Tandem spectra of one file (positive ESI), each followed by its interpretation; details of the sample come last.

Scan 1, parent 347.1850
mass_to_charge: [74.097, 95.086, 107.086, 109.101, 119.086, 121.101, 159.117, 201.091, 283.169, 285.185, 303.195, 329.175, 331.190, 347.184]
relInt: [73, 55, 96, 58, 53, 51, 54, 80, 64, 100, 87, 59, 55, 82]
annotation: [null, "C7H11+", "C8H11+", "C8H13+", "C9H11+", null, null, "C13H13O2+", "C19H23O2+ loss of CH2O2 + H2O", "C19H25O2+ loss of CH2O3", "C19H27O3+ loss of CO2", "C20H25O4+ loss of H2O", null, "C20H27O5+ (precursor)"]
ID: Composition C20H27O5+; not identified further. tR 4.8 min.

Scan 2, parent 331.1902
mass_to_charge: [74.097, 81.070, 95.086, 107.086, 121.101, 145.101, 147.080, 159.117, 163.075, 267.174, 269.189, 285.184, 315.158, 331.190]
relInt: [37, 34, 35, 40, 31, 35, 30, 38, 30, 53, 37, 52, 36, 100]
annotation: [null, "C6H9+", "C7H11+", "C8H11+", null, null, null, null, "C10H11O2+", "C19H23O+ loss of CH2O2 + H2O", null, null, null, "C20H27O4+ (precursor)"]
ID: Composition C20H27O4+; not identified further. tR 4.8 min.

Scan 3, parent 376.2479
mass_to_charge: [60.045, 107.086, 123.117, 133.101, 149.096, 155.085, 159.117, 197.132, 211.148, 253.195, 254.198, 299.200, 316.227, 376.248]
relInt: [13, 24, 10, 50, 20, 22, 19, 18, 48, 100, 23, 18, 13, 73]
annotation: [null, "C8H11+", "C9H15+", null, null, "C12H11+", null, "C15H17+", "C16H19+", "C19H25+", null, "C20H27O2+ loss of C2H7NO2", "C20H30NO2+ loss of C2H4O2", "C22H34NO4+ (precursor)"]
ID: Composition C22H34NO4+; not identified further. Likely class: Prenol lipids. tR 4.7 min.

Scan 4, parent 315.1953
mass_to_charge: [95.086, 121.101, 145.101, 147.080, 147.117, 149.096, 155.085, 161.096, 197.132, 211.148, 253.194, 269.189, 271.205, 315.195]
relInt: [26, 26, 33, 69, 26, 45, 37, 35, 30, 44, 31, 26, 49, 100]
annotation: ["C7H11+", null, null, null, null, null, "C12H11+", "C11H13O+", "C15H17+", "C16H19+", null, null, null, "C20H27O3+ (precursor)"]
ID: Composition C20H27O3+; not identified further. Likely class: Prenol lipids. tR 4.8 min.

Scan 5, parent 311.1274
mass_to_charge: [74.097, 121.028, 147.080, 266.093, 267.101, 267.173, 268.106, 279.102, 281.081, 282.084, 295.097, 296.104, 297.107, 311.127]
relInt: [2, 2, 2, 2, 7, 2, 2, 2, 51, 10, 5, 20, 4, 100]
annotation: [null, null, null, null, "C17H15O3+ loss of C2H4O", null, null, null, "C17H13O4+ loss of C2H6", null, "C18H15O4+ loss of CH4", "C18H16O4+•", null, "C19H19O4+ (precursor)"]
ID: Ion C19H19O4+, likely [M+H]+ of C19H18O4; structure open. tR 4.8 min.

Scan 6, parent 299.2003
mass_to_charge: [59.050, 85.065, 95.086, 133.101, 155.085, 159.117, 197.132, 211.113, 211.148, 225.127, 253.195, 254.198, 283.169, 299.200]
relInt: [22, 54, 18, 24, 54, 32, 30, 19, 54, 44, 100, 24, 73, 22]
annotation: ["C3H7O+", "C5H9O+", "C7H11+", null, "C12H11+", null, "C15H17+", "C15H15O+ loss of C5H12O", "C16H19+ loss of C4H8O2", "C16H17O+ loss of C4H10O", "C19H25+ loss of CH2O2", null, "C19H23O2+ loss of CH4", "C20H27O2+ (precursor)"]
ID: Composition C20H27O2+; not identified further. tR 4.8 min.

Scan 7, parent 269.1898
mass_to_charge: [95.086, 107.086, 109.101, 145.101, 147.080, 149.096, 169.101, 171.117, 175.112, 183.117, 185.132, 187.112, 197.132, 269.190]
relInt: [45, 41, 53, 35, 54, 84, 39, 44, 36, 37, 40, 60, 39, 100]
annotation: ["C7H11+", "C8H11+", "C8H13+", null, null, null, "C13H13+", null, "C12H15O+ loss of C7H10", "C14H15+ loss of C5H10O", "C14H17+ loss of C5H8O", "C13H15O+ loss of C6H10", "C15H17+ loss of C4H8O", "C19H25O+ (precursor)"]
ID: Composition C19H25O+; not identified further. tR 4.8 min.

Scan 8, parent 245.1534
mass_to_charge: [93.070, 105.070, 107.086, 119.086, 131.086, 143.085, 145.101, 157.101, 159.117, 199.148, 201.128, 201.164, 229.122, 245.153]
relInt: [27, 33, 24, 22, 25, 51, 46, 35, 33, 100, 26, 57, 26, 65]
annotation: ["C7H9+", "C8H9+", "C8H11+", "C9H11+", null, "C11H11+", null, null, null, "C15H19+ loss of CH2O2", "C14H17O+ loss of C2H4O", "C15H21+ loss of CO2", "C15H17O2+ loss of CH4", "C16H21O2+ (precursor)"]
ID: Composition C16H21O2+; not identified further. tR 4.7 min.

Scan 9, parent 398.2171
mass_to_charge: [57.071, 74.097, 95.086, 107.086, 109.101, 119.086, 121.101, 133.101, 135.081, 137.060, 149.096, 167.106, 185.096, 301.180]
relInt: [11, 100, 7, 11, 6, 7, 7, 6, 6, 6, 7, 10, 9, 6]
annotation: ["C4H9+", null, "C7H11+", "C8H11+", "C8H13+", "C9H11+", null, null, "C9H11O+", "C8H9O2+", null, "C10H15O2+", "C13H13O+", "C19H25O3+ loss of CH7NO4"]
ID: Composition C20H32NO7+; not identified further. tR 4.8 min.

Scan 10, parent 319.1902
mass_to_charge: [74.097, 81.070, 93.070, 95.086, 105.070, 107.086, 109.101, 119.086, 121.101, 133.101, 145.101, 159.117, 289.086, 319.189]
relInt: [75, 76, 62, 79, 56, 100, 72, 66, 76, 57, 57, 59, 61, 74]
annotation: [null, "C6H9+", "C7H9+", "C7H11+", "C8H9+", "C8H11+", "C8H13+", "C9H11+", null, null, null, null, null, "C19H27O4+ (precursor)"]
ID: Composition C19H27O4+; not identified further. tR 4.8 min.

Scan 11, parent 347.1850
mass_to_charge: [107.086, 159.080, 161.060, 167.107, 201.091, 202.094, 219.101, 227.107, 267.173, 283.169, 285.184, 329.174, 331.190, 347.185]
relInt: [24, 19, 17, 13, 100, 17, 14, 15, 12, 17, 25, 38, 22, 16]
annotation: ["C8H11+", "C11H11O+", "C10H9O2+", "C10H15O2+", "C13H13O2+", null, "C13H15O3+", "C15H15O2+", null, "C19H23O2+ loss of CH2O2 + H2O", null, "C20H25O4+ loss of H2O", null, "C20H27O5+ (precursor)"]
ID: Composition C20H27O5+; not identified further. tR 4.7 min.

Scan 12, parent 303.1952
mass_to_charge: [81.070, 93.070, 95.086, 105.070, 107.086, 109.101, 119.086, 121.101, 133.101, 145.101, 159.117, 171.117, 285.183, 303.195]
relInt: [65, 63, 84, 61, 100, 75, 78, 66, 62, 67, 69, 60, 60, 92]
annotation: ["C6H9+", "C7H9+", "C7H11+", "C8H9+", "C8H11+", "C8H13+", "C9H11+", null, null, null, null, null, null, "C19H27O3+ (precursor)"]
ID: Composition C19H27O3+; not identified further. tR 4.8 min.

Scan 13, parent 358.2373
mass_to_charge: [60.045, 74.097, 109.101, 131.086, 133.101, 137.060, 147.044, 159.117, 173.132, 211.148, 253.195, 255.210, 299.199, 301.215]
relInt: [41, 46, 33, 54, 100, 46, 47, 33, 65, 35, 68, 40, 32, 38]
annotation: ["C2H6NO+", "C4H12N+", "C8H13+", null, null, "C8H9O2+", "C9H7O2+", null, null, "C16H19+", "C19H25+", "C19H27+", null, null]
ID: Composition C22H32NO3+; not identified further. Likely class: Prenol lipids. tR 4.8 min.

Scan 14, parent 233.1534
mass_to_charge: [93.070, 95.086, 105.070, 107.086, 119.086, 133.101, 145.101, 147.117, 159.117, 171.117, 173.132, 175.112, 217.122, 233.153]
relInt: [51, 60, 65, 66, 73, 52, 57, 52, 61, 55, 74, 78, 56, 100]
annotation: ["C7H9+", "C7H11+", "C8H9+", "C8H11+", "C9H11+", null, null, null, null, null, null, "C12H15O+ loss of C3H6O", "C14H17O2+ loss of CH4", "C15H21O2+ (precursor)"]
ID: Composition C15H21O2+; not identified further. tR 4.8 min.

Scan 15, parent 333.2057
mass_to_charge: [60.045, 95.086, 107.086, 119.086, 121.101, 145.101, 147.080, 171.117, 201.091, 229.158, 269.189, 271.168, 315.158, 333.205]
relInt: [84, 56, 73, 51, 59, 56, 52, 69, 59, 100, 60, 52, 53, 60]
annotation: [null, "C7H11+", "C8H11+", "C9H11+", null, null, null, null, "C13H13O2+", "C16H21O+", null, null, null, "C20H29O4+ (precursor)"]
ID: Composition C20H29O4+; not identified further. tR 4.8 min.

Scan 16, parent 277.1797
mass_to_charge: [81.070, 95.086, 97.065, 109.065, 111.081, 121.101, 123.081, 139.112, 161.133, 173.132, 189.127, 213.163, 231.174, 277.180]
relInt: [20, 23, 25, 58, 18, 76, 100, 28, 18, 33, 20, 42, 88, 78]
annotation: ["C6H9+", "C7H11+", "C6H9O+", "C7H9O+", "C7H11O+", null, "C8H11O+", "C9H15O+", "C12H17+", null, "C13H17O+ loss of C4H8O2", "C16H21+ loss of CH2O2 + H2O", "C16H23O+ loss of CH2O2", "C17H25O3+ (precursor)"]
ID: Ion C17H25O3+, likely [M+H]+ of C17H24O3; structure open. tR 4.8 min.
Structure candidates for C17H24O3 [M+H]+, most likely first: 13-Keto-8(14)-Podocarpen-18-oic acid, CC1(C(=O)O)CCCC2(C)C3CCC(=O)C=C3CCC12, p=0.36; CC1(C(=O)O)CCC2C(CCC3=CC(=O)CCC32C)C1, p=0.04; CC(C)=C1CC(C)(C(=O)O)C23CCCC12CC(=O)CC3, p=0.03; none of these, p=0.57

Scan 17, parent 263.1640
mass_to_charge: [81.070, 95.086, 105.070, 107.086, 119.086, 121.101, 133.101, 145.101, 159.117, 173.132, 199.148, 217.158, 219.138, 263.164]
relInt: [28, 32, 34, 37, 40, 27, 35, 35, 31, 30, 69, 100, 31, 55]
annotation: ["C6H9+", "C7H11+", "C8H9+", "C8H11+", "C9H11+", null, null, null, null, null, "C15H19+ loss of CH2O2 + H2O", "C15H21O+ loss of CH2O2", "C14H19O2+ loss of C2H4O", "C16H23O3+ (precursor)"]
ID: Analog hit: Walleminone | C=C1CC(O)C(O)C(C)C(=O)CC2C1CC2(C)C | [M+H-H2O]+ | delta +27.9949 | +CO. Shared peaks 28, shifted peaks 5. Ion formula C16H23O3+. Treat the relationship as a lead only. tR 4.8 min.

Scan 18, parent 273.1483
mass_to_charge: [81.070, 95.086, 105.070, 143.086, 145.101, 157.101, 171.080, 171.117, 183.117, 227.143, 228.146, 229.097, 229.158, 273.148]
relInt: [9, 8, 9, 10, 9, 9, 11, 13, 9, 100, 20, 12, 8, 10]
annotation: ["C6H9+", "C7H11+", "C8H9+", "C11H11+", null, null, "C12H11O+", null, "C14H15+ loss of C3H6O3", "C16H19O+ loss of CH2O2", null, null, null, "C17H21O3+ (precursor)"]
ID: Composition C17H21O3+; not identified further. tR 4.8 min.

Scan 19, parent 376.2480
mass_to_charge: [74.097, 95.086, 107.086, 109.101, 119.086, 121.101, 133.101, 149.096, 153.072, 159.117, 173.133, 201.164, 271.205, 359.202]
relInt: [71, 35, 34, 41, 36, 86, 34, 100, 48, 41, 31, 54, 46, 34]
annotation: ["C4H12N+", "C7H11+", "C8H11+", "C8H13+", "C9H11+", null, null, null, null, null, null, "C15H21+", null, null]
ID: Composition C22H34NO4+; not identified further. tR 4.8 min.

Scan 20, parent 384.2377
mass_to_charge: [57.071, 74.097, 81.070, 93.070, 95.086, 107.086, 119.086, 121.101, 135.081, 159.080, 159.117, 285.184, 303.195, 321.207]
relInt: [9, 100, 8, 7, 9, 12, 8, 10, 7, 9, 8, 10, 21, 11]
annotation: ["C4H9+", null, "C6H9+", "C7H9+", "C7H11+", "C8H11+", "C9H11+", null, "C9H11O+", "C11H11O+", null, null, "C19H27O3+ loss of CH7NO3", "C19H29O4+ loss of CH5NO2"]
ID: Composition C20H34NO6+; not identified further. tR 4.8 min.

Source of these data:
Source given for the study: environmental samples
Acquired on: Q Exactive HF
Preparation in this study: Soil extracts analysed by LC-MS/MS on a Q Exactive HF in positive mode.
Method: positive mode LC-MS/MS, Q Exactive HF
Material: forest soil
Setting: forest
Data set: Tuebingen Forest Soil Meta-Metabolome
Keywords: Soil, Meta-Metabolome
Accession: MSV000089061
